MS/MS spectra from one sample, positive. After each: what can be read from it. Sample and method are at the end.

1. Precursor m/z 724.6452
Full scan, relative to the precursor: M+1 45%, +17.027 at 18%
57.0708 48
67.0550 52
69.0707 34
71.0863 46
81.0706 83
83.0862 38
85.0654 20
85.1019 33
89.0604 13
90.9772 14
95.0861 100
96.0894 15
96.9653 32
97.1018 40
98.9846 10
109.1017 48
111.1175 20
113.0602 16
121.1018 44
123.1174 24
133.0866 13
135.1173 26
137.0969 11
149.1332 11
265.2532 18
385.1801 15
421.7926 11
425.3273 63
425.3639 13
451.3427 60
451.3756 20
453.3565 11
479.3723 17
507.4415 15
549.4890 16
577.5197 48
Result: Ion C44H86NO6+, likely [M+NH4]+ of C44H82O6; structure open. Likely class: Glycerolipids. Estimated probability 0.91. RT 16.1 min. CE 27.5.
Annotated peaks: 549.4890 C35H65O4+; 507.4415 C32H59O4+; 425.3639 C26H49O4+; 425.3273 C25H45O5+; 265.2532 C18H33O+; 137.0969 C9H13O+; 113.0602 C6H9O2+; 111.1175 C8H15+; 109.1017 C8H13+; 97.1018 C7H13+; 95.0861 C7H11+; 85.1019 C6H13+; 85.0654 C5H9O+; 83.0862 C6H11+; 81.0706 C6H9+; 71.0863 C5H11+; 69.0707 C5H9+; 67.0550 C5H7+; 57.0708 C4H9+

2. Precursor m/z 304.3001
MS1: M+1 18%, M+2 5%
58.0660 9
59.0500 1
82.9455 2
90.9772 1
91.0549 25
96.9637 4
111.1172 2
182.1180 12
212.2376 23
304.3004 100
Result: Benzododecinium, CCCCCCCCCCCC[N+](C)(C)Cc1ccccc1 or a close isomer (C21H38N, [M]+). Likely class: Benzene and substituted derivatives. Estimated probability 0.99. RT 16.1 min. CE 27.5.
Chance of each structure for C21H38N [M]+: Benzododecinium, CCCCCCCCCCCC[N+](C)(C)Cc1ccccc1: 0.99; not listed: 0.01
Annotated peaks: 304.3004 C21H38N+ precursor; 212.2376 C14H30N+; 111.1172 C8H15+; 91.0549 C7H7+; 58.0660 C3H8N+

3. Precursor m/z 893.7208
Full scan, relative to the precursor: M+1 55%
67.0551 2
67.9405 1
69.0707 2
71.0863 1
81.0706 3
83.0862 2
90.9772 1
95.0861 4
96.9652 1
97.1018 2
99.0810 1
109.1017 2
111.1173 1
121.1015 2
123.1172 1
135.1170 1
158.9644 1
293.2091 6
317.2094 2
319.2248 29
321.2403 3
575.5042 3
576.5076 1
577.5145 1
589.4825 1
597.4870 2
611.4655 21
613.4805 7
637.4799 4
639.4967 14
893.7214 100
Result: Best ion formula, uncertain: C55H98NaO7+. RT 16.1 min. CE 27.5.
Annotated peaks: 893.7214 C55H98NaO7+ precursor; 639.4967 C39H68NaO5+; 611.4655 C37H64NaO5+; 597.4870 C37H66NaO4+; 319.2248 C18H32NaO3+; 317.2094 C18H30NaO3+; 293.2091 C16H30NaO3+; 109.1017 C8H13+; 97.1018 C7H13+; 95.0861 C7H11+; 83.0862 C6H11+; 81.0706 C6H9+; 71.0863 C5H11+; 69.0707 C5H9+; 67.0551 C5H7+

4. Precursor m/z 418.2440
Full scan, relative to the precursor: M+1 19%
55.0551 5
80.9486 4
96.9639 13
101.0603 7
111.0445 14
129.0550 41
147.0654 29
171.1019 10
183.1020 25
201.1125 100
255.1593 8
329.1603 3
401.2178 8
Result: Ion formula C20H36NO8+; adduct and structure open. Estimated probability 1.00. RT 16.1 min. CE 27.5.
Annotated peaks: 401.2178 C20H33O8+; 201.1125 C10H17O4+; 183.1020 C10H15O3+; 171.1019 C9H15O3+; 147.0654 C6H11O4+; 129.0550 C6H9O3+; 111.0445 C6H7O2+; 101.0603 C5H9O2+; 55.0551 C4H7+

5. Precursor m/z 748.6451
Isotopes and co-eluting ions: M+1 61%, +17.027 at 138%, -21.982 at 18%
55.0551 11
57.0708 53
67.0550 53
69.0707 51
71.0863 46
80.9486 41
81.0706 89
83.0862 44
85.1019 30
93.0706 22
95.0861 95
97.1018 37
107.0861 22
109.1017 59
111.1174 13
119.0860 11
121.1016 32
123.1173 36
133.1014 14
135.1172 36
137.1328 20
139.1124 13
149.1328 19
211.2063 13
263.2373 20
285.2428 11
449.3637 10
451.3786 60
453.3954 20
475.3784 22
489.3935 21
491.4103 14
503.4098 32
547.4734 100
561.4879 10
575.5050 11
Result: triacylglycerol; TG 43:3; C46H82O6; [M+NH4]+. Only the total of carbons and double bonds is known. RT 16.1 min. CE 27.5.
Annotated peaks: 575.5050 C37H67O4+; 547.4734 C35H63O4+; 491.4103 C31H55O4+; 453.3954 C28H53O4+; 449.3637 C28H49O4+; 285.2428 C17H33O3+; 263.2373 C18H31O+; 211.2063 C14H27O+; 139.1124 C9H15O+; 133.1014 C10H13+; 119.0860 C9H11+; 111.1174 C8H15+; 109.1017 C8H13+; 107.0861 C8H11+; 97.1018 C7H13+; 95.0861 C7H11+; 93.0706 C7H9+; 85.1019 C6H13+; 83.0862 C6H11+; 81.0706 C6H9+; 71.0863 C5H11+; 69.0707 C5H9+; 67.0550 C5H7+; 57.0708 C4H9+; 55.0551 C4H7+

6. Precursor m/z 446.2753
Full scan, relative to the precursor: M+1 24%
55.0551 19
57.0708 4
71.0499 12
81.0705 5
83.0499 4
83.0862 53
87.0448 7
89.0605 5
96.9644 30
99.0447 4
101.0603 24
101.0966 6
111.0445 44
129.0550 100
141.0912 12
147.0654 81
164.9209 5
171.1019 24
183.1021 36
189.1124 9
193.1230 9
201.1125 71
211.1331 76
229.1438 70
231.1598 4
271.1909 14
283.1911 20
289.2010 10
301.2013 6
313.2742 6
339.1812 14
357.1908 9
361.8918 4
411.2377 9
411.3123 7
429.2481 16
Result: Ion C22H40NO8+, likely [M+NH4]+ of C22H36O8; structure open. Estimated probability 0.92. RT 16.2 min. CE 27.5.
Chance of each structure for C22H36O8 [M+NH4]+: O=C1CCCCC(=O)OCCCCOC(=O)CCCCC(=O)OCCCCCCO1 (in silico): 0.09; CC1(C)COC(=O)CCCCC(=O)OCC(C)(C)COC(=O)CCCCC(=O)OC1: 0.04; O=C1CCCCCCC(=O)OCCCCOC(=O)CCCCC(=O)OCCCCO1 (in silico): 0.03; not listed: 0.84
Annotated peaks: 313.2742 C19H37O3+; 283.1911 C16H27O4+; 271.1909 C15H27O4+; 231.1598 C12H23O4+; 229.1438 C12H21O4+; 211.1331 C12H19O3+; 201.1125 C10H17O4+; 193.1230 C12H17O2+; 189.1124 C9H17O4+; 183.1021 C10H15O3+; 171.1019 C9H15O3+; 147.0654 C6H11O4+; 141.0912 C8H13O2+; 129.0550 C6H9O3+; 111.0445 C6H7O2+; 101.0966 C6H13O+; 101.0603 C5H9O2+; 89.0605 C4H9O2+; 87.0448 C4H7O2+; 83.0862 C6H11+; 83.0499 C5H7O+; 81.0705 C6H9+; 71.0499 C4H7O+; 55.0551 C4H7+

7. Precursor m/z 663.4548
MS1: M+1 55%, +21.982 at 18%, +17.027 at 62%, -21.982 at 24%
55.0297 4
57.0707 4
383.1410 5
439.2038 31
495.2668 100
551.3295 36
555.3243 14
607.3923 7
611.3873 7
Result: C42H63O4P, seen as [M+H]+. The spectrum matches Tris(2,4-di-tert-butylphenyl)phosphate, c1cc(C(C)(C)C)cc(C(C)(C)C)c1OP(=O)(Oc1ccc(C(C)(C)C)cc1C(C)(C)C)Oc1ccc(C(C)(C)C)cc1C(C)(C)C (MSI level 2). Belongs to Organic acids and derivatives > Organic phosphoric acids and derivatives. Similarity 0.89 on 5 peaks. RT 16.2 min. CE 27.5.
Annotated peaks: 607.3923 C38H56O4P+; 551.3295 C34H48O4P+; 495.2668 C30H40O4P+; 439.2038 C26H32O4P+

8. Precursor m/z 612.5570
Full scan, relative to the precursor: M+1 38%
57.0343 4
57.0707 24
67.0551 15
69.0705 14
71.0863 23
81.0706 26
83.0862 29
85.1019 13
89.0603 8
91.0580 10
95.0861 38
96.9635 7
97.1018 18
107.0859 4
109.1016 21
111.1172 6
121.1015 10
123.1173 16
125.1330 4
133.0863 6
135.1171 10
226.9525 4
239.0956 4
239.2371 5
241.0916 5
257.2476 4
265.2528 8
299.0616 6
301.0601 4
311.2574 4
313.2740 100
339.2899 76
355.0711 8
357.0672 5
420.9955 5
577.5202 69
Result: Fragments are those of a diacylglycerol. Mass fits DG 16:0_18:1, C37H70O5, as [M+NH4]+. Double-bond positions are not determined. RT 16.2 min. CE 27.5.
Annotated peaks: 577.5202 C37H69O4+; 339.2899 C21H39O3+; 125.1330 C9H17+; 111.1172 C8H15+; 109.1016 C8H13+; 107.0859 C8H11+; 97.1018 C7H13+; 95.0861 C7H11+; 85.1019 C6H13+; 83.0862 C6H11+; 81.0706 C6H9+; 71.0863 C5H11+; 69.0705 C5H9+; 67.0551 C5H7+; 57.0707 C4H9+; 57.0343 C3H5O+

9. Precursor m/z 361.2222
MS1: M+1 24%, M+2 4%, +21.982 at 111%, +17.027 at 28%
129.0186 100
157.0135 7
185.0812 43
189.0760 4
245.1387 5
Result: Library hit: Tributyl citrate; C18H32O7; [M+H]+; CCCCOC(=O)CC(O)(CC(=O)OCCCC)C(=O)OCCCC. (Organic acids and derivatives / Carboxylic acids and derivatives). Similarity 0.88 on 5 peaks. RT 16.2 min. CE 27.5.
Annotated peaks: 185.0812 C9H13O4+; 157.0135 C6H5O5+; 129.0186 C5H5O4+

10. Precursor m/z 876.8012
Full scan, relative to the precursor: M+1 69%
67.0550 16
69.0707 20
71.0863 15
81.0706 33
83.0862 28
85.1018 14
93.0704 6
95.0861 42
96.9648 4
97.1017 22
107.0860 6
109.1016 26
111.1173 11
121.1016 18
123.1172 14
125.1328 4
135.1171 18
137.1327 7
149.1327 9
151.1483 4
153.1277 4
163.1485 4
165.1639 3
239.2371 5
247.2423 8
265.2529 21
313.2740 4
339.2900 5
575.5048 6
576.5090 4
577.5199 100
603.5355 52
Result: triacylglycerol; TG 52:2; C55H102O6; [M+NH4]+. Sum composition; the individual chains are not resolved. RT 16.2 min. CE 27.5.
Annotated peaks: 603.5355 C39H71O4+; 577.5199 C37H69O4+; 575.5048 C37H67O4+; 339.2900 C21H39O3+; 247.2423 C18H31+; 163.1485 C12H19+; 151.1483 C11H19+; 111.1173 C8H15+; 109.1016 C8H13+; 107.0860 C8H11+; 97.1017 C7H13+; 95.0861 C7H11+; 93.0704 C7H9+; 85.1018 C6H13+; 83.0862 C6H11+; 81.0706 C6H9+; 71.0863 C5H11+; 69.0707 C5H9+; 67.0550 C5H7+

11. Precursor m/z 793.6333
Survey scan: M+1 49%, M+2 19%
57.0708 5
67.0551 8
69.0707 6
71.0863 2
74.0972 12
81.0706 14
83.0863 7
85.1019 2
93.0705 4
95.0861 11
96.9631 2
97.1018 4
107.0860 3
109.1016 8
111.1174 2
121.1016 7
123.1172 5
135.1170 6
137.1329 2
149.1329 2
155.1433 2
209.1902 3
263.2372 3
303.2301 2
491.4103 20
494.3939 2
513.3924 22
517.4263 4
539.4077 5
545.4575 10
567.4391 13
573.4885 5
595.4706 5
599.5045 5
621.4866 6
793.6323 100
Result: Best ion formula, uncertain: C49H86NaO6+. RT 16.2 min. CE 27.5.
Annotated peaks: 793.6323 C49H86NaO6+ precursor; 621.4866 C39H66NaO4+; 595.4706 C37H64NaO4+; 567.4391 C35H60NaO4+; 513.3924 C31H54NaO4+; 303.2301 C18H32NaO2+; 209.1902 C14H25O+; 155.1433 C10H19O+; 111.1174 C8H15+; 109.1016 C8H13+; 107.0860 C8H11+; 97.1018 C7H13+; 95.0861 C7H11+; 93.0705 C7H9+; 85.1019 C6H13+; 83.0863 C6H11+; 81.0706 C6H9+; 71.0863 C5H11+; 69.0707 C5H9+; 67.0551 C5H7+; 57.0708 C4H9+

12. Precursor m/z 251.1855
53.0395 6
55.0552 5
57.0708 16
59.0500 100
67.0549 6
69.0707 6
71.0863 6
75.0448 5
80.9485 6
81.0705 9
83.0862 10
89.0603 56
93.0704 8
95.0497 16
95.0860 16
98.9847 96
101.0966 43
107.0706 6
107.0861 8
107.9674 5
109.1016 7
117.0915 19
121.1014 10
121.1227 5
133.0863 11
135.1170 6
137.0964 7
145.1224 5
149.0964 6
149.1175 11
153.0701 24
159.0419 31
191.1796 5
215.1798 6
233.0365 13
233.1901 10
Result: Ion C12H27O5+, likely [M+H]+ of C12H26O5; structure open. Estimated probability 0.96. RT 16.2 min. CE 27.5.
Annotated peaks: 149.0964 C10H13O+; 145.1224 C8H17O2+; 137.0964 C9H13O+; 133.0863 C6H13O3+; 117.0915 C6H13O2+; 109.1016 C8H13+; 107.0861 C8H11+; 107.0706 C4H11O3+; 101.0966 C6H13O+; 95.0860 C7H11+; 95.0497 C6H7O+; 93.0704 C7H9+; 89.0603 C4H9O2+; 83.0862 C6H11+; 81.0705 C6H9+; 75.0448 C3H7O2+; 71.0863 C5H11+; 69.0707 C5H9+; 67.0549 C5H7+; 59.0500 C3H7O+; 57.0708 C4H9+; 55.0552 C4H7+; 53.0395 C4H5+

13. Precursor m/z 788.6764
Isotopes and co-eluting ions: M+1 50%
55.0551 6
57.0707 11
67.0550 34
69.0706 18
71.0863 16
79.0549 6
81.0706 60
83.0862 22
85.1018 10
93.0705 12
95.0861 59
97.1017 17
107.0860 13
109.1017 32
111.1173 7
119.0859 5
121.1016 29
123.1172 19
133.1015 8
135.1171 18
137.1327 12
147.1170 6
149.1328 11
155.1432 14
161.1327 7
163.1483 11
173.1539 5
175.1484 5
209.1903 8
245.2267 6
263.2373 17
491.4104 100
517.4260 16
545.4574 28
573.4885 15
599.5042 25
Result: [M+NH4]+ of TG 46:4, C49H86O6 (rule-based lipid annotation). Only the total of carbons and double bonds is known. RT 16.2 min. CE 27.5.
Annotated peaks: 599.5042 C39H67O4+; 573.4885 C37H65O4+; 545.4574 C35H61O4+; 517.4260 C33H57O4+; 491.4104 C31H55O4+; 263.2373 C18H31O+; 245.2267 C18H29+; 209.1903 C14H25O+; 175.1484 C13H19+; 173.1539 C10H21O2+; 163.1483 C12H19+; 161.1327 C12H17+; 155.1432 C10H19O+; 147.1170 C11H15+; 133.1015 C10H13+; 119.0859 C9H11+; 111.1173 C8H15+; 109.1017 C8H13+; 107.0860 C8H11+; 97.1017 C7H13+; 95.0861 C7H11+; 93.0705 C7H9+; 85.1018 C6H13+; 83.0862 C6H11+; 81.0706 C6H9+; 79.0549 C6H7+; 71.0863 C5H11+; 69.0706 C5H9+; 67.0550 C5H7+; 57.0707 C4H9+; 55.0551 C4H7+

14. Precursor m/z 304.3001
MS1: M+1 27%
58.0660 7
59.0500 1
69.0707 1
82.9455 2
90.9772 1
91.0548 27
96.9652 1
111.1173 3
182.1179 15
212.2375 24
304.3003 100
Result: Benzododecinium, CCCCCCCCCCCC[N+](C)(C)Cc1ccccc1 or a close isomer (C21H38N, [M]+). Likely class: Benzene and substituted derivatives. Estimated probability 0.99. RT 16.3 min. CE 27.5.
Chance of each structure for C21H38N [M]+: Benzododecinium, CCCCCCCCCCCC[N+](C)(C)Cc1ccccc1: 0.99; not listed: 0.01
Annotated peaks: 304.3003 C21H38N+ precursor; 212.2375 C14H30N+; 111.1173 C8H15+; 91.0548 C7H7+; 58.0660 C3H8N+

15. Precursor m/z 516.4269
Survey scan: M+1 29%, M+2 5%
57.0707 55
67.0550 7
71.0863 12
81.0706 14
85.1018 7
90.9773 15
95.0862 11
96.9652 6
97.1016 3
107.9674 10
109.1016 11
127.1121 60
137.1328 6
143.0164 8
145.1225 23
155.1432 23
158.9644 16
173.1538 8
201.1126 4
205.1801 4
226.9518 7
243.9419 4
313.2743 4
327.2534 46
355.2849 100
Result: Ion C29H58NO6+, likely [M+NH4]+ of C29H54O6; structure open. Likely class: Glycerolipids. Estimated probability 0.98. RT 16.3 min. CE 27.5.
Annotated peaks: 355.2849 C21H39O4+; 327.2534 C19H35O4+; 313.2743 C19H37O3+; 205.1801 C11H25O3+; 173.1538 C10H21O2+; 155.1432 C10H19O+; 145.1225 C8H17O2+; 127.1121 C8H15O+; 109.1016 C8H13+; 95.0862 C7H11+; 85.1018 C6H13+; 81.0706 C6H9+; 71.0863 C5H11+; 67.0550 C5H7+; 57.0707 C4H9+

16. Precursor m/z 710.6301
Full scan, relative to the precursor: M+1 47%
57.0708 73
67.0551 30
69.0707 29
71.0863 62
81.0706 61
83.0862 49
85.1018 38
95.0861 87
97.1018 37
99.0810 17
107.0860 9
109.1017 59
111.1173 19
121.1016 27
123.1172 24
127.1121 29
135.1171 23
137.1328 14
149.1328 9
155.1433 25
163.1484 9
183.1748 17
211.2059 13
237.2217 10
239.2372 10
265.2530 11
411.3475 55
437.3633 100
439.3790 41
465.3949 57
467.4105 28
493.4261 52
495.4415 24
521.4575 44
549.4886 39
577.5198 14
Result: Lipid: TG 40:1 (C43H80O6, [M+NH4]+). RT 16.3 min. CE 27.5.
Annotated peaks: 577.5198 C37H69O4+; 549.4886 C35H65O4+; 521.4575 C33H61O4+; 495.4415 C31H59O4+; 493.4261 C31H57O4+; 467.4105 C29H55O4+; 465.3949 C29H53O4+; 439.3790 C27H51O4+; 437.3633 C27H49O4+; 411.3475 C25H47O4+; 265.2530 C18H33O+; 239.2372 C16H31O+; 237.2217 C16H29O+; 211.2059 C14H27O+; 183.1748 C12H23O+; 163.1484 C12H19+; 155.1433 C10H19O+; 127.1121 C8H15O+; 111.1173 C8H15+; 109.1017 C8H13+; 107.0860 C8H11+; 99.0810 C6H11O+; 97.1018 C7H13+; 95.0861 C7H11+; 85.1018 C6H13+; 83.0862 C6H11+; 81.0706 C6H9+; 71.0863 C5H11+; 69.0707 C5H9+; 67.0551 C5H7+; 57.0708 C4H9+

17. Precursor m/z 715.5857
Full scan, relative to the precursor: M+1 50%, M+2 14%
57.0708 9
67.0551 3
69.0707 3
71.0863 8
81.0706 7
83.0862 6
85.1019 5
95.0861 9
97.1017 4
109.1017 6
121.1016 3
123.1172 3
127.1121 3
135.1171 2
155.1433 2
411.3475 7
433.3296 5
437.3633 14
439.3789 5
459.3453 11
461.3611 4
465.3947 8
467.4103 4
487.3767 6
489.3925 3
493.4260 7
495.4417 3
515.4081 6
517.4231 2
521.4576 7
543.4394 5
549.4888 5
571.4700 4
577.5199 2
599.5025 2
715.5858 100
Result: Ion C43H80NaO6+, likely [M+Na]+ of C43H80O6; structure open. Likely class: Glycerolipids. Estimated probability 0.91. RT 16.3 min. CE 27.5.
Annotated peaks: 715.5858 C43H80NaO6+ precursor; 599.5025 C37H68NaO4+; 543.4394 C33H60NaO4+; 515.4081 C31H56NaO4+; 489.3925 C29H54NaO4+; 487.3767 C29H52NaO4+; 461.3611 C27H50NaO4+; 459.3453 C27H48NaO4+; 433.3296 C25H46NaO4+; 155.1433 C10H19O+; 127.1121 C8H15O+; 109.1017 C8H13+; 97.1017 C7H13+; 95.0861 C7H11+; 85.1019 C6H13+; 83.0862 C6H11+; 81.0706 C6H9+; 71.0863 C5H11+; 69.0707 C5H9+; 67.0551 C5H7+; 57.0708 C4H9+

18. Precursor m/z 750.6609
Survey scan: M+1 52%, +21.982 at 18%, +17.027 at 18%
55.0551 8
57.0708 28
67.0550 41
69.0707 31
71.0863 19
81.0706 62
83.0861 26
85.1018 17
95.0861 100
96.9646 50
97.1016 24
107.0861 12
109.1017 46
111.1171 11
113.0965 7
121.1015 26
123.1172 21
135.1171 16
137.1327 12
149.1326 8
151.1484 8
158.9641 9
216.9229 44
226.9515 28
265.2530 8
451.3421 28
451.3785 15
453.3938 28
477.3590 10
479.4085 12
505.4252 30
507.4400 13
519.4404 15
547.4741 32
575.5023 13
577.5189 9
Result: triacylglycerol; TG 43:2; C46H84O6; [M+NH4]+. RT 16.3 min. CE 27.5.
Annotated peaks: 547.4741 C35H63O4+; 265.2530 C18H33O+; 151.1484 C11H19+; 113.0965 C7H13O+; 111.1171 C8H15+; 109.1017 C8H13+; 107.0861 C8H11+; 97.1016 C7H13+; 95.0861 C7H11+; 85.1018 C6H13+; 83.0861 C6H11+; 81.0706 C6H9+; 71.0863 C5H11+; 69.0707 C5H9+; 67.0550 C5H7+; 57.0708 C4H9+; 55.0551 C4H7+

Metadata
Source: Homo sapiens
Mass spectrometer: Thermo Q Exactive Orbitrap
Material: adipose tissue
Clinical group: healthy
Extract: hexane phase (neutral lipids)
Run details: chromatography: Reversed phase; Thermo Accucore C18 (150 x 2.1mm,2.6um); sample source: Abdominal WAT; extraction phase: HEX
Dataset: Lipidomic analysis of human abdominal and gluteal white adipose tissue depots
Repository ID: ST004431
